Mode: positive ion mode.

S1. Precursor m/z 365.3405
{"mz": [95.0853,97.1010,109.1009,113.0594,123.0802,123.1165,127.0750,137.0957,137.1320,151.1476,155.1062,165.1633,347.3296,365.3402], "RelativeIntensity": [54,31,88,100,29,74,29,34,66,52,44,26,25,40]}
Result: Composition C24H45O2+; not identified further. RT 38.1 min.
Assigned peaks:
95.0853: C7H11+
97.1010: C7H13+
109.1009: C8H13+
113.0594: C6H9O2+
123.0802: C8H11O+
123.1165: C9H15+
127.0750: C7H11O2+
137.0957: C9H13O+
137.1320: C10H17+
151.1476: C11H19+
155.1062: C9H15O2+
165.1633: C12H21+
347.3296: C24H43O+ (H2O lost)
365.3402: C24H45O2+ precursor

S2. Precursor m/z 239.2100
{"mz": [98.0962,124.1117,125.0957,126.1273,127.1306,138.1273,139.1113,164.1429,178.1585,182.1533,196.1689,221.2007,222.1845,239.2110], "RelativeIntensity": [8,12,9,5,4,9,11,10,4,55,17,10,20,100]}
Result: Composition C14H27N2O+; not identified further. RT 39.3 min.
Assigned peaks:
98.0962: C6H12N+
124.1117: C8H14N+
125.0957: C8H13O+
126.1273: C8H16N+
138.1273: C9H16N+
139.1113: C9H15O+
164.1429: C11H18N+ (C3H9NO lost)
178.1585: C12H20N+ (C2H7NO lost)
182.1533: C11H20NO+ (C3H7N lost)
196.1689: C12H22NO+ (C2H5N lost)
221.2007: C14H25N2+ (H2O lost)
222.1845: C14H24NO+ (NH3 lost)
239.2110: C14H27N2O+ precursor

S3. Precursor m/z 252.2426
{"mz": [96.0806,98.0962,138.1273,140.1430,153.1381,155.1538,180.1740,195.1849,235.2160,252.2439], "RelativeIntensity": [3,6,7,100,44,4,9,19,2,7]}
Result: Ion C15H30N3+, likely [M+H]+ of C15H29N3; structure open. RT 39.1 min.
Assigned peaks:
98.0962: C6H12N+
138.1273: C9H16N+
140.1430: C9H18N+
153.1381: C9H17N2+ (C6H13N lost)
155.1538: C9H19N2+ (C6H11N lost)
180.1740: C12H22N+ (C3H8N2 lost)
195.1849: C12H23N2+ (C3H7N lost)
252.2439: C15H30N3+ precursor

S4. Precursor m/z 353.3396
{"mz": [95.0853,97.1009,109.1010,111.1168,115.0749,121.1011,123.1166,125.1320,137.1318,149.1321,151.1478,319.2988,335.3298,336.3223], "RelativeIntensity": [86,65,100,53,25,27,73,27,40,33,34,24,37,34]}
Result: Ion C23H45O2+, likely [M+H]+ of C23H44O2; structure open. RT 40.1 min.
Assigned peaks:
95.0853: C7H11+
97.1009: C7H13+
109.1010: C8H13+
111.1168: C8H15+
115.0749: C6H11O2+
121.1011: C9H13+
123.1166: C9H15+
125.1320: C9H17+
137.1318: C10H17+
149.1321: C11H17+
151.1478: C11H19+
319.2988: C22H39O+ (CH6O lost)
335.3298: C23H43O+ (H2O lost)

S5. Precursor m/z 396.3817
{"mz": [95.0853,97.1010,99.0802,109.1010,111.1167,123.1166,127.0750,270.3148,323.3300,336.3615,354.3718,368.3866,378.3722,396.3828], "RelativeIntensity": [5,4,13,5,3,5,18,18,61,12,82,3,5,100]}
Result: Ion C25H50NO2+, likely [M+H]+ of C25H49NO2; structure open. RT 37.3 min.
Assigned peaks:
95.0853: C7H11+
97.1010: C7H13+
99.0802: C6H11O+
109.1010: C8H13+
123.1166: C9H15+
127.0750: C7H11O2+
270.3148: C18H40N+
323.3300: C22H43O+ (C3H7NO lost)
336.3615: C23H46N+ (C2H4O2 lost)
354.3718: C23H48NO+ (C2H2O lost)
378.3722: C25H48NO+ (H2O lost)
396.3828: C25H50NO2+ precursor

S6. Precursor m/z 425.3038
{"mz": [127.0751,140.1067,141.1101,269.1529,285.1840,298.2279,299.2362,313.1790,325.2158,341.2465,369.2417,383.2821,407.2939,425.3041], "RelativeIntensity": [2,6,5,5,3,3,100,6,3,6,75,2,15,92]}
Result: Composition C28H41O3+; not identified further. RT 37.2 min.
Assigned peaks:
269.1529: C18H21O2+
299.2362: C21H31O+
313.1790: C20H25O3+
341.2465: C23H33O2+ (C5H8O lost)
369.2417: C24H33O3+ (C4H8 lost)
407.2939: C28H39O2+ (H2O lost)
425.3041: C28H41O3+ precursor

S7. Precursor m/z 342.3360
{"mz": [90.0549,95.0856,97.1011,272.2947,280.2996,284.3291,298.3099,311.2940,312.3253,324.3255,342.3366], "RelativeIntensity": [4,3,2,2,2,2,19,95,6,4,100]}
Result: Ion C21H44NO2+, likely [M+H]+ of C21H43NO2; structure open. Class: Fatty Acyls. RT 37.1 min.
Assigned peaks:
90.0549: C3H8NO2+
298.3099: C19H40NO+ (C2H4O lost)
311.2940: C20H39O2+ (CH5N lost)
312.3253: C20H42NO+ (CH2O lost)
324.3255: C21H42NO+ (H2O lost)
342.3366: C21H44NO2+ precursor

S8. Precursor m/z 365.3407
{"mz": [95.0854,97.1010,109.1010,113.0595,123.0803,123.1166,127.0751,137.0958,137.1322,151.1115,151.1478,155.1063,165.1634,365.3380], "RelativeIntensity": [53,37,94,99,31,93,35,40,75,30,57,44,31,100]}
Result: Composition C24H45O2+; not identified further. RT 37.1 min.
Assigned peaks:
95.0854: C7H11+
97.1010: C7H13+
109.1010: C8H13+
113.0595: C6H9O2+
123.0803: C8H11O+
123.1166: C9H15+
127.0751: C7H11O2+
137.0958: C9H13O+
137.1322: C10H17+
151.1115: C10H15O+
151.1478: C11H19+
155.1063: C9H15O2+
165.1634: C12H21+
365.3380: C24H45O2+ precursor

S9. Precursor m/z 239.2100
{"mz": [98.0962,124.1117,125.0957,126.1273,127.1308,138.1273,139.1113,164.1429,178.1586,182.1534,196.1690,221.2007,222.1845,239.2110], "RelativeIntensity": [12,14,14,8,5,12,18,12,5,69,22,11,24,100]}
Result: Composition C14H27N2O+; not identified further. RT 40.3 min.
Assigned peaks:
98.0962: C6H12N+
124.1117: C8H14N+
125.0957: C8H13O+
126.1273: C8H16N+
138.1273: C9H16N+
139.1113: C9H15O+
164.1429: C11H18N+ (C3H9NO lost)
178.1586: C12H20N+ (C2H7NO lost)
182.1534: C11H20NO+ (C3H7N lost)
196.1690: C12H22NO+ (C2H5N lost)
221.2007: C14H25N2+ (H2O lost)
222.1845: C14H24NO+ (NH3 lost)
239.2110: C14H27N2O+ precursor

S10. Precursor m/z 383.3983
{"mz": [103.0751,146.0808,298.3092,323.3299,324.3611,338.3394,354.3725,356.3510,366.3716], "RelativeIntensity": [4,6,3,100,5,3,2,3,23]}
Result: Ion C24H51N2O+, likely [M+H]+ of C24H50N2O; structure open. RT 39.5 min.
Assigned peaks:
323.3299: C22H43O+ (C2H8N2 lost)
324.3611: C22H46N+ (C2H5NO lost)
366.3716: C24H48NO+ (NH3 lost)

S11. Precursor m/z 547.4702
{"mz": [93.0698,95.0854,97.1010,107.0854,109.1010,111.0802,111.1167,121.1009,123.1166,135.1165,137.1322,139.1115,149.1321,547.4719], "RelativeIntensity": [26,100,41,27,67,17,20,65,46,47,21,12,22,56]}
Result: Composition C35H63O4+; not identified further. Class: Glycerolipids. RT 40.0 min.
Assigned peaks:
93.0698: C7H9+
95.0854: C7H11+
97.1010: C7H13+
107.0854: C8H11+
109.1010: C8H13+
111.0802: C7H11O+
111.1167: C8H15+
121.1009: C9H13+
123.1166: C9H15+
135.1165: C10H15+
137.1322: C10H17+
139.1115: C9H15O+
149.1321: C11H17+
547.4719: C35H63O4+ precursor

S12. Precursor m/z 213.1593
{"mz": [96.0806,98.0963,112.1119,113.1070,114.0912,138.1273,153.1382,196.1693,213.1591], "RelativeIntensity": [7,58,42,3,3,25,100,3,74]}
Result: Ion C11H21N2O2+, likely [M+H]+ of C11H20N2O2; structure open. RT 38.0 min.
Assigned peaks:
96.0806: C6H10N+
98.0963: C6H12N+
112.1119: C7H14N+
138.1273: C9H16N+ (C2H5NO2 lost)
153.1382: C9H17N2+ (C2H4O2 lost)
213.1591: C11H21N2O2+ precursor

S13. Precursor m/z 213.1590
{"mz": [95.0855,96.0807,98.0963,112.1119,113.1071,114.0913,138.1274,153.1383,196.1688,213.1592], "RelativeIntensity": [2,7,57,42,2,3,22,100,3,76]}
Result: Ion C11H21N2O2+, likely [M+H]+ of C11H20N2O2; structure open. RT 39.3 min.
Assigned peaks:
96.0807: C6H10N+
98.0963: C6H12N+
112.1119: C7H14N+
138.1274: C9H16N+ (C2H5NO2 lost)
153.1383: C9H17N2+ (C2H4O2 lost)
213.1592: C11H21N2O2+ precursor

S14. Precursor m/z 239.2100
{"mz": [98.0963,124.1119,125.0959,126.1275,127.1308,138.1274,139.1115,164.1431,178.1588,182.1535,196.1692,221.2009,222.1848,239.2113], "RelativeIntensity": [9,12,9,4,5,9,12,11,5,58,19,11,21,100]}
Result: Composition C14H27N2O+; not identified further. RT 38.3 min.
Assigned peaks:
98.0963: C6H12N+
124.1119: C8H14N+
125.0959: C8H13O+
126.1275: C8H16N+
138.1274: C9H16N+
139.1115: C9H15O+
164.1431: C11H18N+ (C3H9NO lost)
178.1588: C12H20N+ (C2H7NO lost)
182.1535: C11H20NO+ (C3H7N lost)
196.1692: C12H22NO+ (C2H5N lost)
221.2009: C14H25N2+ (H2O lost)
222.1848: C14H24NO+ (NH3 lost)
239.2113: C14H27N2O+ precursor

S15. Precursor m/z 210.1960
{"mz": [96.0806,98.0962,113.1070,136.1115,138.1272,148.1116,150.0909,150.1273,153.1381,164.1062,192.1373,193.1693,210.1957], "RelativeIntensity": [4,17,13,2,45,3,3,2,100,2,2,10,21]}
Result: Ion C12H24N3+, likely [M+H]+ of C12H23N3; structure open. RT 40.9 min.
Assigned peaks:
96.0806: C6H10N+
98.0962: C6H12N+
113.1070: C6H13N2+ (C6H11N lost)
138.1272: C9H16N+ (C3H8N2 lost)
153.1381: C9H17N2+ (C3H7N lost)
193.1693: C12H21N2+ (NH3 lost)
210.1957: C12H24N3+ precursor

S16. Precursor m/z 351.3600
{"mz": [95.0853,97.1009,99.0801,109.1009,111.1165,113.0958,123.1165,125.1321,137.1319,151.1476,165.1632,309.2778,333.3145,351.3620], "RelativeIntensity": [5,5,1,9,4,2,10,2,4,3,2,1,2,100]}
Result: Tentative composition C24H47O+. RT 39.9 min.
Assigned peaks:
95.0853: C7H11+
97.1009: C7H13+
99.0801: C6H11O+
109.1009: C8H13+
111.1165: C8H15+
113.0958: C7H13O+
123.1165: C9H15+
125.1321: C9H17+
137.1319: C10H17+
151.1476: C11H19+
165.1632: C12H21+
351.3620: C24H47O+ precursor

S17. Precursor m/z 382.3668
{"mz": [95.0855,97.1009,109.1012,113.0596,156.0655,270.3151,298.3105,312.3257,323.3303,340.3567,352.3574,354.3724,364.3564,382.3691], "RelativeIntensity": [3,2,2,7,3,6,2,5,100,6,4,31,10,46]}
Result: Ion C24H48NO2+, likely [M+H]+ of C24H47NO2; structure open. RT 38.6 min.
Assigned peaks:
113.0596: C6H9O2+
270.3151: C18H40N+
312.3257: C20H42NO+ (C4H6O lost)
323.3303: C22H43O+ (C2H5NO lost)
340.3567: C22H46NO+ (C2H2O lost)
352.3574: C23H46NO+ (CH2O lost)
354.3724: C23H48NO+ (CO lost)
364.3564: C24H46NO+ (H2O lost)
382.3691: C24H48NO2+ precursor

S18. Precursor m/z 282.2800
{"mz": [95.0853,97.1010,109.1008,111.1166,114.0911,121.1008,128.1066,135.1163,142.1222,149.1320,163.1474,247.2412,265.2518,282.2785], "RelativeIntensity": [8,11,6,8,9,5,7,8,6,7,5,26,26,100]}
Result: Lipid FA 18:1 amide (C18H35NO, [M+H]+), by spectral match. Class: fatty acid amide. RT 39.6 min.
Assigned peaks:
95.0853: C7H11+
97.1010: C7H13+
109.1008: C8H13+
111.1166: C8H15+
114.0911: C6H12NO+
121.1008: C9H13+
128.1066: C7H14NO+
135.1163: C10H15+
142.1222: C8H16NO+
149.1320: C11H17+
247.2412: C18H31+ (H2O + NH3 lost)
265.2518: C18H33O+ (NH3 lost)
282.2785: C18H36NO+ precursor

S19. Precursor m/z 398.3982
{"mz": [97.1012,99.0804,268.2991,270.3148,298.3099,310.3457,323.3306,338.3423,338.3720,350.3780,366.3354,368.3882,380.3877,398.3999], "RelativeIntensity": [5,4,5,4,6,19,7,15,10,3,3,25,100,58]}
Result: Ion C25H52NO2+, likely [M+H]+ of C25H51NO2; structure open. RT 38.4 min.
Assigned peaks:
97.1012: C7H13+
99.0804: C6H11O+
268.2991: C18H38N+
298.3099: C19H40NO+
310.3457: C21H44N+ (C4H8O2 lost)
323.3306: C22H43O+ (C3H9NO lost)
338.3423: C22H44NO+ (C3H8O lost)
368.3882: C24H50NO+ (CH2O lost)
380.3877: C25H50NO+ (H2O lost)
398.3999: C25H52NO2+ precursor

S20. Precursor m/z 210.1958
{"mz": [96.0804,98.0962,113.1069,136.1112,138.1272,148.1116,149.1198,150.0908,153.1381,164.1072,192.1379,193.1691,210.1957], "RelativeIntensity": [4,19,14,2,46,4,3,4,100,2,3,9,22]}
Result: Ion C12H24N3+, likely [M+H]+ of C12H23N3; structure open. RT 37.7 min.
Assigned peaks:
96.0804: C6H10N+
98.0962: C6H12N+
113.1069: C6H13N2+ (C6H11N lost)
138.1272: C9H16N+ (C3H8N2 lost)
153.1381: C9H17N2+ (C3H7N lost)
193.1691: C12H21N2+ (NH3 lost)
210.1957: C12H24N3+ precursor

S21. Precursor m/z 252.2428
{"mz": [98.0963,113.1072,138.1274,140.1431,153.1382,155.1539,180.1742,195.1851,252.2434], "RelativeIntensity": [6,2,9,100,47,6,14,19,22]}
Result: Ion C15H30N3+, likely [M+H]+ of C15H29N3; structure open. RT 37.8 min.
Assigned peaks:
98.0963: C6H12N+
138.1274: C9H16N+
140.1431: C9H18N+
153.1382: C9H17N2+ (C6H13N lost)
155.1539: C9H19N2+ (C6H11N lost)
180.1742: C12H22N+ (C3H8N2 lost)
195.1851: C12H23N2+ (C3H7N lost)
252.2434: C15H30N3+ precursor

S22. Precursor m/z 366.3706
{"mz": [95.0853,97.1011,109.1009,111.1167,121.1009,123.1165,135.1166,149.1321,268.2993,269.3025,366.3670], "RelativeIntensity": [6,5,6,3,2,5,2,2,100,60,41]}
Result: Ion C24H48NO+, likely [M+H]+ of C24H47NO; structure open. RT 39.9 min.
Assigned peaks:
95.0853: C7H11+
97.1011: C7H13+
109.1009: C8H13+
123.1165: C9H15+
268.2993: C18H38N+ (C6H10O lost)
Possible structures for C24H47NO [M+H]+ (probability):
4-methyl-N-[(Z)-octadec-9-enyl]pentanamide, CCCCCCCCC=CCCCCCCCCNC(=O)CCC(C)C: 10%
N-[(Z)-octadec-9-enyl]hexanamide, CCCCCCCCC=CCCCCCCCCNC(=O)CCCCC: 5%
CCCCCCCCC=CCCCCCCCCNC(=O)CC(C)CC (in silico): 5%
CCCCCCCCC=CCCCCCCCCNC(=O)C(C)C(C)C (in silico): 5%
not listed: 75%

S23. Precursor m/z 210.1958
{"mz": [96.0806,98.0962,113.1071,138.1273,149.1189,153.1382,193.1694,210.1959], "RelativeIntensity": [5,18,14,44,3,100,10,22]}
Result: Ion C12H24N3+, likely [M+H]+ of C12H23N3; structure open. RT 39.8 min.
Assigned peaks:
96.0806: C6H10N+
98.0962: C6H12N+
113.1071: C6H13N2+ (C6H11N lost)
138.1273: C9H16N+ (C3H8N2 lost)
153.1382: C9H17N2+ (C3H7N lost)
193.1694: C12H21N2+ (NH3 lost)
210.1959: C12H24N3+ precursor

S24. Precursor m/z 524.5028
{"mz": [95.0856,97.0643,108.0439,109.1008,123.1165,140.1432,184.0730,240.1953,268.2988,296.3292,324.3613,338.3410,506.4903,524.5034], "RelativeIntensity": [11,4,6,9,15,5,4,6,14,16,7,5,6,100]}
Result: Tentative composition C33H66NO3+. RT 41.2 min.
Assigned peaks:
95.0856: C7H11+
97.0643: C6H9O+
108.0439: C6H6NO+
109.1008: C8H13+
123.1165: C9H15+
140.1432: C9H18N+
240.1953: C14H26NO2+
268.2988: C18H38N+
296.3292: C20H42N+
324.3613: C22H46N+
338.3410: C22H44NO+
506.4903: C33H64NO2+ (H2O lost)
524.5034: C33H66NO3+ precursor

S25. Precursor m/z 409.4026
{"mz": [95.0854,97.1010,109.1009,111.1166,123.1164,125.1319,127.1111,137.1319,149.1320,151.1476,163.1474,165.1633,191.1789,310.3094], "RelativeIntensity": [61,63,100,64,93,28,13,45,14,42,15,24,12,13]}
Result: Ion C27H53O2+, likely [M+H]+ of C27H52O2; structure open. RT 38.1 min.
Assigned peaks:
95.0854: C7H11+
97.1010: C7H13+
109.1009: C8H13+
111.1166: C8H15+
123.1164: C9H15+
125.1319: C9H17+
127.1111: C8H15O+
137.1319: C10H17+
149.1320: C11H17+
151.1476: C11H19+
163.1474: C12H19+
165.1633: C12H21+
191.1789: C14H23+

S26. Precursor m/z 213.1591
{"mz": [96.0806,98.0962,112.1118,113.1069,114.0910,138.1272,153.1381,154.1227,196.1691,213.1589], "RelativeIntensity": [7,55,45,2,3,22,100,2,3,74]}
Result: Ion C11H21N2O2+, likely [M+H]+ of C11H20N2O2; structure open. RT 40.4 min.
Assigned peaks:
96.0806: C6H10N+
98.0962: C6H12N+
112.1118: C7H14N+
138.1272: C9H16N+ (C2H5NO2 lost)
153.1381: C9H17N2+ (C2H4O2 lost)
213.1589: C11H21N2O2+ precursor

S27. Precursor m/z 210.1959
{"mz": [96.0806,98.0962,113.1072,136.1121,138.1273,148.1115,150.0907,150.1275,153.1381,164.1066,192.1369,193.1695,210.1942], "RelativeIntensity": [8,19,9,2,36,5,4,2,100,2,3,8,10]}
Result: Composition C12H24N3+; not identified further. RT 38.7 min.
Assigned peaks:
96.0806: C6H10N+
98.0962: C6H12N+
113.1072: C6H13N2+ (C6H11N lost)
138.1273: C9H16N+ (C3H8N2 lost)
153.1381: C9H17N2+ (C3H7N lost)
193.1695: C12H21N2+ (NH3 lost)
210.1942: C12H24N3+ precursor

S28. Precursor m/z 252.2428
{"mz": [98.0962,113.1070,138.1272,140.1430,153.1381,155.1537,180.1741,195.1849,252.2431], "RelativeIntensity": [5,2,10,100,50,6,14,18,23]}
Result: Ion C15H30N3+, likely [M+H]+ of C15H29N3; structure open. RT 41.5 min.
Assigned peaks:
98.0962: C6H12N+
138.1272: C9H16N+
140.1430: C9H18N+
153.1381: C9H17N2+ (C6H13N lost)
155.1537: C9H19N2+ (C6H11N lost)
180.1741: C12H22N+ (C3H8N2 lost)
195.1849: C12H23N2+ (C3H7N lost)
252.2431: C15H30N3+ precursor

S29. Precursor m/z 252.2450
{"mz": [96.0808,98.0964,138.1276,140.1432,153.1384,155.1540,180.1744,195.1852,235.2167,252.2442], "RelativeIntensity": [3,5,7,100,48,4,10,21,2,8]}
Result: Ion C15H30N3+, likely [M+H]+ of C15H29N3; structure open. RT 40.2 min.
Assigned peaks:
98.0964: C6H12N+
138.1276: C9H16N+
140.1432: C9H18N+
153.1384: C9H17N2+ (C6H13N lost)
180.1744: C12H22N+ (C3H8N2 lost)
195.1852: C12H23N2+ (C3H7N lost)
252.2442: C15H30N3+ precursor

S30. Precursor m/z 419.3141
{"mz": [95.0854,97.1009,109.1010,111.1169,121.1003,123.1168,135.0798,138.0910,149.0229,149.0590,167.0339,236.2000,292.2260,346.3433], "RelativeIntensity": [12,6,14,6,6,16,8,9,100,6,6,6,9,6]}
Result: Ion C26H43O4+, likely [M+H]+ of C26H42O4; structure open. RT 40.1 min.
Assigned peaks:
95.0854: C7H11+
97.1009: C7H13+
109.1010: C8H13+
111.1169: C8H15+
121.1003: C9H13+
123.1168: C9H15+
135.0798: C9H11O+
149.0229: C8H5O3+
149.0590: C9H9O2+
167.0339: C8H7O4+

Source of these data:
Organism: Homo sapiens
Mass spectrometer: LTQ Orbitrap Velos
Preparation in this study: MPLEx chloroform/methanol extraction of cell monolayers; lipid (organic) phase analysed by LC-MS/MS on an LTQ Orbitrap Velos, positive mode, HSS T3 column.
This injection: time: 24 h; material: primary human airway epithelial cells; treatment: icMERS-CoV infection; method: lipidomics LC-MS/MS positive mode, HSS T3 column, LTQ Orbitrap Velos
Study: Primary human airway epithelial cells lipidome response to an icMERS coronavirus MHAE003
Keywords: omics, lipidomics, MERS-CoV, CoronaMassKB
